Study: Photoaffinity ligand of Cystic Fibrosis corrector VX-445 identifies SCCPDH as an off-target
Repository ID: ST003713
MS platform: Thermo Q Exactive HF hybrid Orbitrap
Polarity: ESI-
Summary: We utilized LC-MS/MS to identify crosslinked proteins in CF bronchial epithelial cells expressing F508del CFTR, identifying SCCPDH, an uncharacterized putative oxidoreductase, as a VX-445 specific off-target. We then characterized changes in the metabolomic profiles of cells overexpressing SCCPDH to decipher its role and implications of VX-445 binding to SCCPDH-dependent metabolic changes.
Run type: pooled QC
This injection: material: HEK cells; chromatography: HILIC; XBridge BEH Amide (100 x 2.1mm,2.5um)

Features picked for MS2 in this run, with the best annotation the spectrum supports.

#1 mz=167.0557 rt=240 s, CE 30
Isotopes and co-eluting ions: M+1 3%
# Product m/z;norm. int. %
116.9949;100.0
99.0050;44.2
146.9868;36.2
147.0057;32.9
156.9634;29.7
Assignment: Not annotated.

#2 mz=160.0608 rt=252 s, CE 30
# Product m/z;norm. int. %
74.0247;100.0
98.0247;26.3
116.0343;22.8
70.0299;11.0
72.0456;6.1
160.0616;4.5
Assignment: [M-H]- of C6H11NO4; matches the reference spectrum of C(N=C(C)O)(C(=O)O)C(C)O.
Peak assignments: m/z 70.0299 C3H4NO- (C3H6O3 lost); m/z 72.0456 C3H6NO- (C3H4O3 lost); m/z 74.0247 C2H4NO2- glycinate; m/z 98.0247 C4H4NO2- (C2H6O2 lost); m/z 116.0343 C4H6NO3- (C2H4O lost); m/z 160.0616 precursor

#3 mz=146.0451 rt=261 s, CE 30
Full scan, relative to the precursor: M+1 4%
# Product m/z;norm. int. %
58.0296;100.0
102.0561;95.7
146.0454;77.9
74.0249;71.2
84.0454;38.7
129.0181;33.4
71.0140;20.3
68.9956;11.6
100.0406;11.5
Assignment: The ion is C5H8NO4-. Possibly formed in the source. Estimated probability 0.94.
Peak assignments: m/z 58.0296 C2H4NO- (C3H4O3 lost); m/z 71.0140 C3H3O2- (C2H5NO2 lost); m/z 74.0249 C2H4NO2- (C3H4O2 lost); m/z 84.0454 C4H6NO- (CH2O3 lost); m/z 100.0406 C4H6NO2- (CH2O2 lost); m/z 102.0561 C4H8NO2- (CO2 lost); m/z 129.0181 C5H5O4- (NH3 lost); m/z 146.0454 precursor

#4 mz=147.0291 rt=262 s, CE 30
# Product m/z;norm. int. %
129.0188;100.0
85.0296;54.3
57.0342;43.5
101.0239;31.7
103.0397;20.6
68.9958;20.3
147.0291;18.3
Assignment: The ion is C5H7O5-. Estimated probability 0.92.
Peak assignments: m/z 57.0342 C3H5O- (C2H2O4 lost); m/z 85.0296 C4H5O2- (CH2O3 lost); m/z 101.0239 C4H5O3- (CH2O2 lost); m/z 103.0397 C4H7O3- (CO2 lost); m/z 129.0188 C5H5O4- (H2O lost); m/z 147.0291 precursor

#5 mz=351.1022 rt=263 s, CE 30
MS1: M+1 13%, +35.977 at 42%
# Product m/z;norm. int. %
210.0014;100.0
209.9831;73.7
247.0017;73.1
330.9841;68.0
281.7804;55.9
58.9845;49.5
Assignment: Unassigned.

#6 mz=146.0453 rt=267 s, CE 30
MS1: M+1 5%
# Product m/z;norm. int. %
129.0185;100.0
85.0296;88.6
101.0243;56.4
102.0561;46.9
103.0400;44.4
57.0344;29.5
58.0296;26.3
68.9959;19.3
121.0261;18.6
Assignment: The ion is C5H8NO4-. Possibly formed in the source. Estimated probability 1.00.
Peak assignments: m/z 57.0344 C3H5O- (C2H3NO3 lost); m/z 58.0296 C2H4NO- (C3H4O3 lost); m/z 85.0296 C4H5O2- (CH3NO2 lost); m/z 101.0243 C4H5O3- (CH3NO lost); m/z 102.0561 C4H8NO2- (CO2 lost); m/z 103.0400 C4H7O3- (HNCO lost); m/z 129.0185 C5H5O4- (NH3 lost)

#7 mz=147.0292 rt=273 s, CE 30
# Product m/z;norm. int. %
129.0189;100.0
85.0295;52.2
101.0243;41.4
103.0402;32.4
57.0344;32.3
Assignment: The ion is C5H7O5-. Estimated probability 0.92.
Peak assignments: m/z 57.0344 C3H5O- (C2H2O4 lost); m/z 85.0295 C4H5O2- (CH2O3 lost); m/z 101.0243 C4H5O3- (CH2O2 lost); m/z 103.0402 C4H7O3- (CO2 lost); m/z 129.0189 C5H5O4- (H2O lost)

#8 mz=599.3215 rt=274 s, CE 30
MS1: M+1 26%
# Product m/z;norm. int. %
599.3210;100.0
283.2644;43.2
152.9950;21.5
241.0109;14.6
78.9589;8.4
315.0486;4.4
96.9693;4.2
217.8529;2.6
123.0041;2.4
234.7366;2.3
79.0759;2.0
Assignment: LPI 18:0, C27H53O12P, [M-H]-; lysophosphatidylinositol by its class-specific fragments. Branching and the place of the chain on the backbone are not determined.
Peak assignments: m/z 78.9589 O3P-; m/z 96.9693 H2O4P-; m/z 152.9950 C3H6O5P-; m/z 241.0109 C6H10O8P-; m/z 283.2644 C18H35O2-; m/z 599.3210 precursor

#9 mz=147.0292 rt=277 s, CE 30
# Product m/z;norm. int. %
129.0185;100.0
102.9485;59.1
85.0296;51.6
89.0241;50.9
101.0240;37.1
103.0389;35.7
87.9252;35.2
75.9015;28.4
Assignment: The ion is C5H7O5-. Estimated probability 0.91.
Peak assignments: m/z 85.0296 C4H5O2- (CH2O3 lost); m/z 89.0241 C3H5O3- (C2H2O2 lost); m/z 101.0240 C4H5O3- (CH2O2 lost); m/z 103.0389 C4H7O3- (CO2 lost); m/z 129.0185 C5H5O4- (H2O lost)

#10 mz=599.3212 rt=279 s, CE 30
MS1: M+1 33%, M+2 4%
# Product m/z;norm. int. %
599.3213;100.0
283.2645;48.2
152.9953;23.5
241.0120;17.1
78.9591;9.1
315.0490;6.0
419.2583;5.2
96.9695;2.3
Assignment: [M-H]- of LPI 18:0, C27H53O12P (rule-based lipid annotation).
Peak assignments: m/z 78.9591 O3P-; m/z 96.9695 H2O4P-; m/z 152.9953 C3H6O5P-; m/z 283.2645 C18H35O2-; m/z 419.2583 C21H40O6P-; m/z 599.3213 precursor

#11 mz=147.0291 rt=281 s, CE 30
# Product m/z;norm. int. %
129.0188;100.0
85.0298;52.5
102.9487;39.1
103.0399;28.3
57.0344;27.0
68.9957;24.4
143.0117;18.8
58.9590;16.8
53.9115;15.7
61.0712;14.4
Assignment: The ion is C5H7O5-. Estimated probability 1.00.
Peak assignments: m/z 57.0344 C3H5O- (C2H2O4 lost); m/z 85.0298 C4H5O2- (CH2O3 lost); m/z 103.0399 C4H7O3- (CO2 lost); m/z 129.0188 C5H5O4- (H2O lost)

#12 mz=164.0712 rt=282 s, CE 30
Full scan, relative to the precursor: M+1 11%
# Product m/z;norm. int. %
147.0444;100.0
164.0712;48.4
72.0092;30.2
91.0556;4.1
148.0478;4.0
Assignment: C9H11NO2, seen as [M-H]-; assigned to Phenylalanine, NC(Cc1ccccc1)C(=O)O. Estimated probability 0.97.
Chance of each structure for C9H11NO2 [M-H]-: Phenylalanine, NC(Cc1ccccc1)C(=O)O 0.97; something else 0.03
Peak assignments: m/z 72.0092 C2H2NO2- (C7H8 lost); m/z 91.0556 C7H7- from *Cc1ccccc1; m/z 147.0444 C9H7O2- (NH3 lost); m/z 164.0712 precursor

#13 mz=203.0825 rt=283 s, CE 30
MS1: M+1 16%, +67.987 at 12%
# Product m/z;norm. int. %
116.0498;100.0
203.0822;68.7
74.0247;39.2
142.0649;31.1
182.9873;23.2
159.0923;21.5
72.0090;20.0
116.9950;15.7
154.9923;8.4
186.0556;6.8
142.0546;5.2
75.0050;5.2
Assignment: Neutral formula C11H12N2O2 ([M-H]-); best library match Tryptophan, SMILES NC(Cc1c[nH]c2ccccc12)C(=O)O.
Peak assignments: m/z 72.0090 C2H2NO2-; m/z 74.0247 C2H4NO2- glycinate; m/z 116.0498 C8H6N- from *c1c[nH]c2ccccc12; m/z 142.0649 C10H8N- (CH3NO2 lost); m/z 159.0923 C10H11N2- (CO2 lost); m/z 186.0556 C11H8NO2- (NH3 lost); m/z 203.0822 precursor

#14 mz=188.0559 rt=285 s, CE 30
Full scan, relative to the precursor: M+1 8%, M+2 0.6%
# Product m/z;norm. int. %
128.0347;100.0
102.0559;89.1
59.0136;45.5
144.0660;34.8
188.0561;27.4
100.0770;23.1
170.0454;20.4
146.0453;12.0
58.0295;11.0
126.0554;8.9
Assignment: [M-H]- of N-acetyl-dl-glutamic acid (C7H11NO5); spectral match. CC(O)=NC(CCC(=O)O)C(=O)O.
Peak assignments: m/z 58.0295 C2H4NO-; m/z 59.0136 C2H3O2- acetate or sugar cross-ring ion; m/z 100.0770 C5H10NO- (C2O4 lost); m/z 102.0559 C4H8NO2- (C3H2O3 lost); m/z 126.0554 C6H8NO2- (CH2O3 lost); m/z 128.0347 C5H6NO3- from *CC(N=C(C)O)C(=O)O; m/z 144.0660 C6H10NO3- (CO2 lost); m/z 146.0453 C5H8NO4- (C2H2O lost); m/z 170.0454 C7H8NO4- (H2O lost); m/z 188.0561 precursor

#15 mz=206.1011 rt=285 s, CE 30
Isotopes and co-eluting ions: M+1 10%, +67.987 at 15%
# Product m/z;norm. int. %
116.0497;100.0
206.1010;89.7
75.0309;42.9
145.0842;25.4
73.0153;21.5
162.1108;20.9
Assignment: Unknown.

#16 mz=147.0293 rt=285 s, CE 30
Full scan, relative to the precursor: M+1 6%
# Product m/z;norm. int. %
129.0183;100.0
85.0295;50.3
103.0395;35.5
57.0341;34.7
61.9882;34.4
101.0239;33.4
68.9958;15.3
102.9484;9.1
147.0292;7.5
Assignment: The ion is C5H7O5-. Estimated probability 0.92.
Peak assignments: m/z 57.0341 C3H5O- (C2H2O4 lost); m/z 85.0295 C4H5O2- (CH2O3 lost); m/z 101.0239 C4H5O3- (CH2O2 lost); m/z 103.0395 C4H7O3- (CO2 lost); m/z 129.0183 C5H5O4- (H2O lost); m/z 147.0292 precursor

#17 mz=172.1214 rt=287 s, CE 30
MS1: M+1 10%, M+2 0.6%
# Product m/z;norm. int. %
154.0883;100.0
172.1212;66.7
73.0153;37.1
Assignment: No confident match or formula.

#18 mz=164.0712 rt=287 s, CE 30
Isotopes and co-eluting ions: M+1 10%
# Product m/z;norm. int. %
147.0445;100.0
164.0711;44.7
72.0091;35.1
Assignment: C9H11NO2, seen as [M-H]-; assigned to Phenylalanine, NC(Cc1ccccc1)C(=O)O. Estimated probability 0.97.
Chance of each structure for C9H11NO2 [M-H]-: Phenylalanine, NC(Cc1ccccc1)C(=O)O 0.97; something else 0.03
Peak assignments: m/z 72.0091 C2H2NO2- (C7H8 lost); m/z 147.0445 C9H7O2- (NH3 lost); m/z 164.0711 precursor

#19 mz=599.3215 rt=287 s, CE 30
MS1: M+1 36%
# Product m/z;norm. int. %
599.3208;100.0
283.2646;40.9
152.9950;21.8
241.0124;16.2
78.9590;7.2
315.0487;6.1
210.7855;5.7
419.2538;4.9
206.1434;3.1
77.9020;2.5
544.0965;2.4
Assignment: [M-H]- of LPI 18:0, C27H53O12P (rule-based lipid annotation).
Peak assignments: m/z 78.9590 O3P-; m/z 152.9950 C3H6O5P-; m/z 283.2646 C18H35O2-; m/z 419.2538 C21H40O6P-; m/z 599.3208 precursor

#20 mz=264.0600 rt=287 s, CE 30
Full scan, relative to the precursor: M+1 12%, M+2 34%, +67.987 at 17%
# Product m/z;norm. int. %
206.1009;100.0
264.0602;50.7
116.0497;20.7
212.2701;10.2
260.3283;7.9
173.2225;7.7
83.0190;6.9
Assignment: Unassigned.

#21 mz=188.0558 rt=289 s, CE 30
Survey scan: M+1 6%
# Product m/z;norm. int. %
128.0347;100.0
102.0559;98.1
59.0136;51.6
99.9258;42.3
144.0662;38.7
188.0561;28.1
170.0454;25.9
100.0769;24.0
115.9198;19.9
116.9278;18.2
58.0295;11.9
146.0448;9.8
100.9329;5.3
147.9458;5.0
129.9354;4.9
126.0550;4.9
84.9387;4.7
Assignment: [M-H]- of N-acetyl-dl-glutamic acid (C7H11NO5); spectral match. CC(O)=NC(CCC(=O)O)C(=O)O.
Peak assignments: m/z 58.0295 C2H4NO-; m/z 59.0136 C2H3O2- acetate or sugar cross-ring ion; m/z 100.0769 C5H10NO- (C2O4 lost); m/z 102.0559 C4H8NO2- (C3H2O3 lost); m/z 126.0550 C6H8NO2- (CH2O3 lost); m/z 128.0347 C5H6NO3- from *CC(N=C(C)O)C(=O)O; m/z 144.0662 C6H10NO3- (CO2 lost); m/z 146.0448 C5H8NO4- (C2H2O lost); m/z 170.0454 C7H8NO4- (H2O lost); m/z 188.0561 precursor

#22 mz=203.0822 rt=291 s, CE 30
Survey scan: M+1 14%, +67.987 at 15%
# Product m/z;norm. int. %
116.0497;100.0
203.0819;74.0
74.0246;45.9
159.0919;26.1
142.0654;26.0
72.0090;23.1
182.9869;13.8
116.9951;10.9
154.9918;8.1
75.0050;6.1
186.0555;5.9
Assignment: Neutral formula C11H12N2O2 ([M-H]-); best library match Tryptophan, SMILES c1cccc2[nH]cc(CC(N)C(=O)O)c12.
Peak assignments: m/z 72.0090 C2H2NO2-; m/z 74.0246 C2H4NO2- glycinate; m/z 116.0497 C8H6N- from *c1c[nH]c2ccccc12; m/z 142.0654 C10H8N- (CH3NO2 lost); m/z 159.0919 C10H11N2- (CO2 lost); m/z 186.0555 C11H8NO2- (NH3 lost); m/z 203.0819 precursor

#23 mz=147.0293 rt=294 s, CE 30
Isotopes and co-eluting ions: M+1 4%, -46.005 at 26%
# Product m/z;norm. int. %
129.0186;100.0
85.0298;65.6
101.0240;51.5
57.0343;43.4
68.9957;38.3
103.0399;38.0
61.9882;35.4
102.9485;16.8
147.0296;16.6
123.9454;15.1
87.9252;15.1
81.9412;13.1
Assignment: The ion is C5H7O5-. Estimated probability 0.92.
Peak assignments: m/z 57.0343 C3H5O- (C2H2O4 lost); m/z 85.0298 C4H5O2- (CH2O3 lost); m/z 101.0240 C4H5O3- (CH2O2 lost); m/z 103.0399 C4H7O3- (CO2 lost); m/z 129.0186 C5H5O4- (H2O lost); m/z 147.0296 precursor

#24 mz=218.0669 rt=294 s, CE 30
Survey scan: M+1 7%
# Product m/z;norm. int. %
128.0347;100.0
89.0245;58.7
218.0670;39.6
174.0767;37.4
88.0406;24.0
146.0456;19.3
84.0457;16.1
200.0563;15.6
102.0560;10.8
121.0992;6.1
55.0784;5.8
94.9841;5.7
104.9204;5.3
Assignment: The ion is C8H12NO6-. Estimated probability 0.98.
Peak assignments: m/z 84.0457 C4H6NO-; m/z 88.0406 C3H6NO2-; m/z 89.0245 C3H5O3-; m/z 102.0560 C4H8NO2-; m/z 128.0347 C5H6NO3- (C3H6O3 lost); m/z 146.0456 C5H8NO4- (C3H4O2 lost); m/z 174.0767 C7H12NO4- (CO2 lost); m/z 200.0563 C8H10NO5- (H2O lost); m/z 218.0670 precursor

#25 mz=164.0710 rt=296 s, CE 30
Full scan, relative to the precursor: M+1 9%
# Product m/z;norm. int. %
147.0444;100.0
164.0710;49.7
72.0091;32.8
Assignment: The ion is C9H10NO2-. Estimated probability 1.00.
Peak assignments: m/z 72.0091 C2H2NO2- (C7H8 lost); m/z 147.0444 C9H7O2- (NH3 lost); m/z 164.0710 precursor

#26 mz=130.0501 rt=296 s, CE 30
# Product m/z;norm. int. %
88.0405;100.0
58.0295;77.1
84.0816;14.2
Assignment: The ion is C5H8NO3-. Estimated probability 1.00.
Peak assignments: m/z 58.0295 C2H4NO- (C3H4O2 lost); m/z 88.0405 C3H6NO2- (C2H2O lost)

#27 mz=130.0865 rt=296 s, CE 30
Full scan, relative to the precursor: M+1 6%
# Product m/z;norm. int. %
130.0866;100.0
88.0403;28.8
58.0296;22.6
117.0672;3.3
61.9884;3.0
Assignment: The ion is C6H12NO2-. Estimated probability 0.98.
Peak assignments: m/z 58.0296 C2H4NO- (C4H8O lost); m/z 88.0403 C3H6NO2- (C3H6 lost); m/z 130.0866 precursor

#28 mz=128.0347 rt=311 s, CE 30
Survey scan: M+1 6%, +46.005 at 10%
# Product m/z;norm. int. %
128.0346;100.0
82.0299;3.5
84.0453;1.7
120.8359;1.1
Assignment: The ion is C5H6NO3-. Estimated probability 1.00.
Peak assignments: m/z 82.0299 C4H4NO- (CH2O2 lost); m/z 84.0453 C4H6NO- (CO2 lost); m/z 128.0346 precursor

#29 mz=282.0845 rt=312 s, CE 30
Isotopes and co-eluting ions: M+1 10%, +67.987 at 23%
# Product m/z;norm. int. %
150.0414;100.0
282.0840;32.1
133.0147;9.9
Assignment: C10H12N5O5-; most likely C10H13N5O5 as [M-H]-. No structure assigned. Estimated probability 0.92.
Chance of each structure for C10H13N5O5 [M-H]-: Guanosine, Nc1nc2c(ncn2C2OC(CO)C(O)C2O)c(=O)[nH]1 0.38; Crotonoside, Nc1nc(O)nc2c1ncn2C1OC(CO)C(O)C1O 0.16; 9-pentofuranosyl-9H-purin-6-amine 1-oxide, N=c1c2ncn(C3OC(CO)C(O)C3O)c2ncn1O 0.04; Nc1c2ncn(C3OC(CO)C(O)C3O)c2nc[n+]1[O-] 0.04; something else 0.38
Peak assignments: m/z 150.0414 C5H4N5O-; m/z 282.0840 precursor
